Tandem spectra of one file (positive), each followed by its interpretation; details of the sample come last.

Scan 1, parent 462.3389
strong (>30%): 462.343 [C24H48NO7+ precursor] 426.321 [C24H44NO5+ (2 H2O lost)] 444.333 [C24H46NO6+ (H2O lost)]
medium (5-30%): 396.308 [C23H42NO4+ (CH6O3 lost)] 445.338 264.269 [C18H34N+] 427.326 397.311 306.272 276.267 408.313 [C24H42NO4+ (3 H2O lost)] 446.344 282.278 [C18H36NO+] 428.339
ID: C24H48NO7+; most likely C24H47NO7 as [M+H]+. No structure assigned. (p = 0.96). Eluted at 321 s.
Possible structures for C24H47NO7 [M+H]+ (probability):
- CCCCCCCCCCCCCC=CC(O)C(CO)NC(C=O)C(O)C(O)C(O)CO (in silico) 0.07
- CCCCCCCC(CCCCCC=CC(O)C(N)CO)C1OC(CO)C(O)C(O)C1O 0.05
- CCCCCCCCCCCCCC=CC(O)(C(N)CO)C1OC(CO)C(O)C(O)C1O 0.04
- other 0.84

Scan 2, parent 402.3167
strong (>30%): 384.311 [C22H42NO4+ (H2O lost)] 366.299 [C22H40NO3+ (2 H2O lost)] 306.276 [C20H36NO+ (C2H8O4 lost)]
medium (5-30%): 385.310 354.299 [C21H40NO3+ (CH4O2 lost)] 386.324 276.269 [C19H34N+] 278.286 [C19H36N+] 264.268 [C18H34N+] 402.321 [C22H44NO5+ precursor] 367.299 368.313 348.288 [C22H38NO2+ (3 H2O lost)] 307.279
ID: C22H44NO5+; most likely C22H43NO5 as [M+H]+. No structure assigned. (p = 0.91). Eluted at 325 s.
Possible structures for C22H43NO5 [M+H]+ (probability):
- 2-[[(Z)-hexadec-9-enyl]amino]-3,4,5,6-tetrahydroxyhexanal, CCCCCCC=CCCCCCCCCNC(C=O)C(O)C(O)C(O)CO 0.41
- CCCCCCC=CCCCCCCCCNC1C(O)OC(CO)C(O)C1O 0.21
- other 0.38

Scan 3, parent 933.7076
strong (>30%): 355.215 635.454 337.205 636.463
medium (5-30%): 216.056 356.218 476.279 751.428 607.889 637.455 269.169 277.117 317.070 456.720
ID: No annotation. Eluted at 359 s.

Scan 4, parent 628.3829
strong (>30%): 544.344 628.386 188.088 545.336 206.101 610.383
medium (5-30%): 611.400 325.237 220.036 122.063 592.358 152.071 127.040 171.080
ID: No annotation. Eluted at 384 s.

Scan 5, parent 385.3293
strong (>30%): 265.252 [C18H33O+]
medium (5-30%): 283.260 [C18H35O2+] 266.254 103.077 [C5H11O2+] 135.117 [C10H15+] 85.103 163.147 [C12H19+] 149.134 349.311 [C23H41O2+ (2 H2O lost)] 81.073 97.102 [C7H13+] 383.327 123.118 181.158 [C12H21O+]
ID: C23H45O4+; most likely C23H44O4 as [M+H]+. No structure assigned. (p = 0.90). Eluted at 473 s.

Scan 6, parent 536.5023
strong (>30%): 264.268 [C18H34N+] 536.506 [C34H66NO3+ precursor] 518.500
medium (5-30%): 252.266 [C17H34N+] 265.273 519.493 534.447 282.277 [C18H36NO+] 499.271 176.996 506.508 507.491 121.102 [C9H13+] 533.547
ID: Fragments are those of a ceramide. Mass fits Cer 18:1;O2/16:1, C34H65NO3, as [M+H]+. Eluted at 524 s.

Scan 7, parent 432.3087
strong (>30%): 414.298 [C26H40NO3+ (H2O lost)] 430.374 165.091 [C10H13O2+]
medium (5-30%): 415.306 429.376 339.268 [C24H35O+ (C2H7NO3 lost)] 321.252 166.093 252.153 205.123 [C13H17O2+] 135.117 [C10H15+] 76.042 163.111 [C11H15O+] 161.129
ID: Ion formula C26H42NO4+; adduct and structure open. (p = 1.00). Eluted at 541 s.

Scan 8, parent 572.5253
strong (>30%): 572.525 [C34H70NO5+ precursor] 554.512 [C34H68NO4+ (H2O lost)] 300.287 [C18H38NO2+] 282.277 [C18H36NO+]
medium (5-30%): 264.270 [C18H34N+] 265.251 [C18H33O+] 536.501 [C34H66NO3+ (2 H2O lost)] 555.515 272.256 [C16H34NO2+] 556.521 315.198 301.292 283.277 140.067
ID: C34H70NO5+; most likely C34H69NO5 as [M+H]+. No structure assigned. (p = 0.94). Eluted at 544 s.

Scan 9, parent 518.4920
strong (>30%): 262.253 [C18H32N+] 518.493 [C34H64NO2+ precursor]
medium (5-30%): 236.236 [C16H30N+] 263.252 280.259 264.267 [C18H34N+] 250.247 515.356 265.268 254.241 516.414 219.207 237.223 [C16H29O+] 121.103
ID: Ion formula C34H64NO2+; adduct and structure open. (p = 0.92). Eluted at 555 s.

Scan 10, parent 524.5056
strong (>30%): 250.252 [C17H32N+] 506.492 [C33H64NO2+ (H2O lost)]
medium (5-30%): 507.492 251.254 268.261 264.266 [C18H34N+] 256.266 238.247 522.592 506.424
weak (<5%): 507.389 236.233 476.475 269.263
ID: C33H66NO3+; most likely C33H65NO3 as [M+H]+. No structure assigned. (p = 0.96). Eluted at 567 s.

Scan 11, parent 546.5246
strong (>30%): 264.267 [C18H34N+] 546.520 [C36H68NO2+ precursor]
medium (5-30%): 282.275 265.271 298.346 [C20H44N+] 252.273 283.276 528.515 [C36H66NO+ (H2O lost)] 262.247 347.347 265.302 123.111 213.876 330.143
ID: Ion formula C36H68NO2+; adduct and structure open. (p = 0.94). Eluted at 588 s.

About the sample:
Organism or sample type: Homo sapiens
Instrument: impact
Clinical group: healthy
Extract: ethanol-water (9:1)
Material: feces
Time: day 12
Method: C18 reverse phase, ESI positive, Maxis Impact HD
Data set: Malawi Legume Study
Keywords: Stool, metabolomics
